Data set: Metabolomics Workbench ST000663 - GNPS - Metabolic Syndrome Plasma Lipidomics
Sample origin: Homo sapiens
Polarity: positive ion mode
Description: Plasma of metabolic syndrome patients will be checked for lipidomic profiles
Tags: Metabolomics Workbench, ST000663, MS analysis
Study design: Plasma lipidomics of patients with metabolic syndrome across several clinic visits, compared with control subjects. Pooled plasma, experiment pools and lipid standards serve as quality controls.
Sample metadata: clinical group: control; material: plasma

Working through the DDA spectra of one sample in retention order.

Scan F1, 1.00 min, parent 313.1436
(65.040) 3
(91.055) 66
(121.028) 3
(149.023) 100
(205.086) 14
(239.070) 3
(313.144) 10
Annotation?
[M+H]+ of C19H20O4: Benzyl butyl phthalate, CCCCOC(=O)c1ccccc1C(=O)OCc1ccccc1, or an isomer much like it.
Chance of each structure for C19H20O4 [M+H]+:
Benzyl butyl phthalate, CCCCOC(=O)c1ccccc1C(=O)OCc1ccccc1: 0.42
none of these: 0.58
Peaks:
149.023 = C8H5O3+
205.086 = C12H13O3+
313.144 = C19H21O4+ precursor

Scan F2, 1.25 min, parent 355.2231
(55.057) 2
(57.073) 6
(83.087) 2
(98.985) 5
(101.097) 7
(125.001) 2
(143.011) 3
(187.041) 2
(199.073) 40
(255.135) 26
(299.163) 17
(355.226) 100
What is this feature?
Ion C16H36O6P+, likely [M+H]+ of C16H35O6P; structure open.
Chance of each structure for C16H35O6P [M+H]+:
CCCCOCCOP(=O)(OCCCC)OCCOCCCC (in silico): 0.21
none of these: 0.79
Peaks:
98.985 = H4O4P+
101.097 = C6H13O+
143.011 = C2H8O5P+
199.073 = C6H16O5P+
255.135 = C10H24O5P+
299.163 = C12H28O6P+ loss of C4H8
355.226 = C16H36O6P+ precursor

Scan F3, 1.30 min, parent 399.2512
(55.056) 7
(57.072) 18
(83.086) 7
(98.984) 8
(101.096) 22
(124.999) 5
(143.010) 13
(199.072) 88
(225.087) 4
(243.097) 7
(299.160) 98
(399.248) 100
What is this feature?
Neutral formula C18H39O7P ([M+H]+); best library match Tri(butoxyethyl)phosphate, SMILES CCCCOCCOP(=O)(OCCOCCCC)OCCOCCCC.
Peaks:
83.086 = C6H11+
98.984 = H4O4P+
101.096 = C6H13O+
143.010 = C2H8O5P+
225.087 = C8H18O5P+
299.160 = C12H28O6P+
399.248 = C18H40O7P+ precursor

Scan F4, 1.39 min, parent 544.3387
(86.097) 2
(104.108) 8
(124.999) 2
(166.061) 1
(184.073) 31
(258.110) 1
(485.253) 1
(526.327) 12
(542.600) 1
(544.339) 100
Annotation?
Lipid: LPC 20:4 (C28H50NO7P, [M+H]+).
Peaks:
104.108 = C5H14NO+
124.999 = C2H6O4P+
184.073 = C5H15NO4P+
526.327 = C28H49NO6P+ loss of H2O
544.339 = C28H51NO7P+ precursor

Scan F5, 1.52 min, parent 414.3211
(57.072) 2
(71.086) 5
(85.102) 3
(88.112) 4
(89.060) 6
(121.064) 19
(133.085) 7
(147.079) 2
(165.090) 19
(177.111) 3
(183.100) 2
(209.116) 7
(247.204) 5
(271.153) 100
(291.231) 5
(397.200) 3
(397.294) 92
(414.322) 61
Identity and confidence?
Ion formula C23H44NO5+; adduct and structure open.
Peaks:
71.086 = C5H11+
121.064 = C8H9O+
165.090 = C10H13O2+
209.116 = C12H17O3+
271.153 = C14H23O5+
397.294 = C23H41O5+ loss of NH3
414.322 = C23H44NO5+ precursor

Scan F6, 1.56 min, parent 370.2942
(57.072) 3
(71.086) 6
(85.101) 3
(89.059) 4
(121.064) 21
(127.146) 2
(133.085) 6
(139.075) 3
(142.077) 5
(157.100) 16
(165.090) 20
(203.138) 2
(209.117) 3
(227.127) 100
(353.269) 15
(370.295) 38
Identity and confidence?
Ion C21H40NO4+, likely [M+NH4]+ of C21H36O4; structure open.
Chance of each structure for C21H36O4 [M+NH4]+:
CCCCCCC(C)(C)c1ccc(OCCOCCOCCO)cc1: 0.38
none of these: 0.62
Peaks:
71.086 = C5H11+
165.090 = C10H13O2+
227.127 = C12H19O4+
353.269 = C21H37O4+ loss of NH3
370.295 = C21H40NO4+ precursor

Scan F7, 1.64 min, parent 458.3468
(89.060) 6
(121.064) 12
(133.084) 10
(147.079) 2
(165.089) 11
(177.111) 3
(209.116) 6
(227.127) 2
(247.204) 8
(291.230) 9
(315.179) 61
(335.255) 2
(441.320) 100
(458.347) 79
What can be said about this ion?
Ion C25H48NO6+, likely [M+NH4]+ of C25H44O6; structure open.
Chance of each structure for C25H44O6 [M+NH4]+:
CCCCCCC(C)(C)c1ccc(OCCOCCOCCOCCOCCO)cc1: 0.50
CCCCCCCCCc1ccc(OCCOCCOCCOCCOCCO)cc1: 0.06
CCC(C)CCC(CC)c1ccc(OCCOCCOCCOCCOCCO)cc1: 0.04
CCCCCC(C)(CC)c1ccc(OCCOCCOCCOCCOCCO)cc1: 0.04
none of these: 0.36
Peaks:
121.064 = C8H9O+
209.116 = C12H17O3+
315.179 = C16H27O6+
441.320 = C25H45O6+ loss of NH3
458.347 = C25H48NO6+ precursor

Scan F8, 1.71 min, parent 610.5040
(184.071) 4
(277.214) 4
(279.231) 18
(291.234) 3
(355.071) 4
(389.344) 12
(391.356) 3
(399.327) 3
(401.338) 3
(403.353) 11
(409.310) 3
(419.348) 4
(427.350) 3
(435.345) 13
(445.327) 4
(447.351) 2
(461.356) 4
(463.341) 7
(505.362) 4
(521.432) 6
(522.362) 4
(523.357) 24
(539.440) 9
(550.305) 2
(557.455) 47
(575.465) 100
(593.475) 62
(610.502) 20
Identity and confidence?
Ion C36H68NO6+, likely [M+NH4]+ of C36H64O6; structure open.
Peaks:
279.231 = C18H31O2+
435.345 = C27H47O4+
521.432 = C36H57O2+ loss of H11NO4
557.455 = C36H61O4+ loss of 2 H2O + NH3
575.465 = C36H63O5+ loss of H2O + NH3
593.475 = C36H65O6+ loss of NH3
610.502 = C36H68NO6+ precursor

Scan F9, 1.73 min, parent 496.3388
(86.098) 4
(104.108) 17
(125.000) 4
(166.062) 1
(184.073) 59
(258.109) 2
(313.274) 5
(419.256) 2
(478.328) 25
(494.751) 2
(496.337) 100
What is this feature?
lysophosphatidylcholine; LPC 16:0; C24H50NO7P; [M+H]+.
Peaks:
125.000 = C2H6O4P+
184.073 = C5H15NO4P+
313.274 = C19H37O3+
478.328 = C24H49NO6P+ loss of H2O
496.337 = C24H51NO7P+ precursor

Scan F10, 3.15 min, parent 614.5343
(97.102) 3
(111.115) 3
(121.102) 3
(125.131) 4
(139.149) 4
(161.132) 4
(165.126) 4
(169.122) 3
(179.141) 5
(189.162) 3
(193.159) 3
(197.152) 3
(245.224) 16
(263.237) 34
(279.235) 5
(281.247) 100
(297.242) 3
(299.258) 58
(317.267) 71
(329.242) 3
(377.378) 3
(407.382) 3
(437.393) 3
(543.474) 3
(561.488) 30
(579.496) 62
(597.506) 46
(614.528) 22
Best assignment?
Ion formula C36H72NO6+; adduct and structure open.
Peaks:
161.132 = C12H17+
263.237 = C18H31O+
281.247 = C18H33O2+
299.258 = C18H35O3+
317.267 = C18H37O4+
561.488 = C36H65O4+ loss of 2 H2O + NH3
579.496 = C36H67O5+ loss of H2O + NH3
597.506 = C36H69O6+ loss of NH3
614.528 = C36H72NO6+ precursor

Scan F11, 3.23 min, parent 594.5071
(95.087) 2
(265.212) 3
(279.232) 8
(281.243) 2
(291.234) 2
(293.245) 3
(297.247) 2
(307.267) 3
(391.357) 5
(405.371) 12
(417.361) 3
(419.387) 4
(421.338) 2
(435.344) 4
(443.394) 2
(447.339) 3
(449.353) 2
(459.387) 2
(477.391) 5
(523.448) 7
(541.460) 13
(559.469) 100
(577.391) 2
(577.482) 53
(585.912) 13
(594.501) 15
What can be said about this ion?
Ion C36H68NO5+, likely [M+NH4]+ of C36H64O5; structure open.
Peaks:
279.232 = C18H31O2+
391.357 = C26H47O2+
405.371 = C27H49O2+
419.387 = C28H51O2+
477.391 = C30H53O4+
523.448 = C36H59O2+ loss of H9NO3
541.460 = C36H61O3+ loss of 2 H2O + NH3
559.469 = C36H63O4+ loss of H2O + NH3
577.482 = C36H65O5+ loss of NH3

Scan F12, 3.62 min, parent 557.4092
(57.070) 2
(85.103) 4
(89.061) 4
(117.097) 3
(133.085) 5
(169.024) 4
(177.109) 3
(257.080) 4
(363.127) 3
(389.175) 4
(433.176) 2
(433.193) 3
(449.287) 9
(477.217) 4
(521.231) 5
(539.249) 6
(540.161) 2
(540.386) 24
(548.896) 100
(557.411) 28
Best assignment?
No annotation.

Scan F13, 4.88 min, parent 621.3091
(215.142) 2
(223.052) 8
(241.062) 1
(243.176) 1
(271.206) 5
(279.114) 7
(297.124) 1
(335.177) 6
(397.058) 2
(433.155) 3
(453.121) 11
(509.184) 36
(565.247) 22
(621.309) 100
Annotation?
Ion C33H51O7P2+, likely [M+H]+ of C33H50O7P2; structure open.
Chance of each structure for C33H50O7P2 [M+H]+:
CC(C)(C)c1ccc(OP2OCC3(CO2)COP(=O)(Oc2ccc(C(C)(C)C)cc2C(C)(C)C)OC3)c(C(C)(C)C)c1: 0.30
CC(C)(C)c1ccc(OP2(=O)OCC3(CO2)COP(=O)(c2ccc(C(C)(C)C)cc2C(C)(C)C)OC3)c(C(C)(C)C)c1 (in silico): 0.04
none of these: 0.66
Peaks:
215.142 = C15H19O+
223.052 = C11H12O3P+
271.206 = C19H27O+
279.114 = C15H20O3P+
335.177 = C19H28O3P+
397.058 = C17H19O7P2+
433.155 = C19H31O7P2+
453.121 = C21H27O7P2+
509.184 = C25H35O7P2+
565.247 = C29H43O7P2+ loss of C4H8
621.309 = C33H51O7P2+ precursor

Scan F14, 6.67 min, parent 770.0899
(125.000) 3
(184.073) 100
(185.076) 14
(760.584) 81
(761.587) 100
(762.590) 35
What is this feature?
No annotation.

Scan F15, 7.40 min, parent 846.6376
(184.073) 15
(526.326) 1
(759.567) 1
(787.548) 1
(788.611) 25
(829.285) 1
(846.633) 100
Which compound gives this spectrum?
[M+H]+ of PC O-42:7, C50H88NO7P (rule-based lipid annotation).
Peaks:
184.073 = C5H15NO4P+
788.611 = C48H85O6P+•
846.633 = C50H89NO7P+ precursor

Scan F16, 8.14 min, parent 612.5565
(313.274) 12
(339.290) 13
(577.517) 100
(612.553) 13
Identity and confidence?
Ion C37H74NO5+, likely [M+NH4]+ of C37H70O5; structure open. Class: Glycerolipids.
Peaks:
313.274 = C19H37O3+
339.290 = C21H39O3+
577.517 = C37H69O4+ loss of H2O + NH3
612.553 = C37H74NO5+ precursor

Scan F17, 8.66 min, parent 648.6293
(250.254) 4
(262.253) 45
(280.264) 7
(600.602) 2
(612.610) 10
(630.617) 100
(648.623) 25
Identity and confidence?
Ion formula C42H82NO3+; adduct and structure open. Class: Sphingolipids.
Peaks:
250.254 = C17H32N+
262.253 = C18H32N+
280.264 = C18H34NO+
612.610 = C42H78NO+ loss of 2 H2O
630.617 = C42H80NO2+ loss of H2O
648.623 = C42H82NO3+ precursor

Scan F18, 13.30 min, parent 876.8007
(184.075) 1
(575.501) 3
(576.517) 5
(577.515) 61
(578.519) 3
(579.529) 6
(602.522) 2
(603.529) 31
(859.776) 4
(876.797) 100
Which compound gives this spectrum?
Level 3: TG 52:2 | C55H102O6 | [M+NH4]+.
Peaks:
575.501 = C37H67O4+
576.517 = C33H70NO6+
859.776 = C55H103O6+ loss of NH3
876.797 = C55H106NO6+ precursor

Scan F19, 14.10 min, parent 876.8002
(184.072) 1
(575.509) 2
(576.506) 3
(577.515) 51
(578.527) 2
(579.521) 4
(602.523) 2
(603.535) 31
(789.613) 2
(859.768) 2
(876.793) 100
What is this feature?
Lipid: TG 52:2 (C55H102O6, [M+NH4]+).
Peaks:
577.515 = C37H69O4+
603.535 = C39H71O4+
876.793 = C55H106NO6+ precursor

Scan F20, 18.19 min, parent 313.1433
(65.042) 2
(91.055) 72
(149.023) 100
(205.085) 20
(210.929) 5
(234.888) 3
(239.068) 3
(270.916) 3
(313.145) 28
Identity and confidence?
[M+H]+ of C19H20O4: Benzyl butyl phthalate, CCCCOC(=O)c1ccccc1C(=O)OCc1ccccc1, or an isomer much like it. Class: Benzene and substituted derivatives.
Chance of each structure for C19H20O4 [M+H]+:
Benzyl butyl phthalate, CCCCOC(=O)c1ccccc1C(=O)OCc1ccccc1: 0.42
none of these: 0.58
Peaks:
91.055 = C7H7+
149.023 = C8H5O3+
313.145 = C19H21O4+ precursor
